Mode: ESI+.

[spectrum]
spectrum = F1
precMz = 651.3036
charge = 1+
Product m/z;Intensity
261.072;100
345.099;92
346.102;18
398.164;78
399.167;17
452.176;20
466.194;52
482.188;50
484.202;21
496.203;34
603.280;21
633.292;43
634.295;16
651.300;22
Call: Ion C35H41F2N4O6+; neutral C35H40F2N4O6, RDBE 17; structure open. Retention 3.5 min.
Fragment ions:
452.176 C25H24F2N3O3+
466.194 C26H26F2N3O3+
482.188 C26H26F2N3O4+
496.203 C27H28F2N3O4+
603.280 C34H37F2N4O4+
633.292 C35H39F2N4O5+
651.300 C35H41F2N4O6+ (precursor)

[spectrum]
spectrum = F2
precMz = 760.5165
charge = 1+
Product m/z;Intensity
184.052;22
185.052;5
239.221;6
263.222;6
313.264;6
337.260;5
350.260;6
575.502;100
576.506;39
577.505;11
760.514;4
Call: Lipid: PS 34:2 (C40H74NO10P, [M+H]+). Retention 5.6 min.
Fragment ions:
263.222 C14H31O4+
337.260 C17H37O6+
575.502 C37H67O4+
760.514 C40H75NO10P+ (precursor)

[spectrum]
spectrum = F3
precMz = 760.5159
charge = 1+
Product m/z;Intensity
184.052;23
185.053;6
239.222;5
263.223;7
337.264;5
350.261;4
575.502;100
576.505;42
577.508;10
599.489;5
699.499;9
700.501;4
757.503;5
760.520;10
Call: Level 3: PS 34:2 | C40H74NO10P | [M+H]+. Retention 5.6 min.
Fragment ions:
263.223 C14H31O4+
575.502 C37H67O4+
599.489 C35H67O7+
699.499 C39H72O8P+
760.520 C40H75NO10P+ (precursor)

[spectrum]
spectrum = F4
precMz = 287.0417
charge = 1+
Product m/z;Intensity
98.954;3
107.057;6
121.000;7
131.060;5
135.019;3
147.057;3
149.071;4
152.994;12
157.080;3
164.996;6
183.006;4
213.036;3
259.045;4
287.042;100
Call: Precursor ion composition C8H11F3N2O4P+; no structure assigned. Retention 3.8 min.
Fragment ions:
121.000 C3F3N2+
131.060 C8H7N2+
149.071 C8H9N2O+
259.045 C7H11F3N2O3P+
287.042 C8H11F3N2O4P+ (precursor)

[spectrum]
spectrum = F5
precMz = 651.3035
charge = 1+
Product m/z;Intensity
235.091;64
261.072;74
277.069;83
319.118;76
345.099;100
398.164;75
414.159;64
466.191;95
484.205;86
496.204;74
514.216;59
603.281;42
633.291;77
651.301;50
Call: C33H38F3N8O3+ fits the precursor and fragments; [M+H]+ of C33H37F3N8O3. Structure not assigned. Retention 3.6 min.
Fragment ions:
398.164 C20H21FN5O3+
496.204 C30H27FN3O3+
603.281 C32H34F3N8O+
633.291 C33H36F3N8O2+
651.301 C33H38F3N8O3+ (precursor)

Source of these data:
Species: Bolbitius titubans
Instrument: impact HD
Sample: extract: methanol; setting: wild collected, mushroom festival, rural; material: mushroom fruiting body tissue
Project: Mount Pisgah Mushrooms 2019 Samples
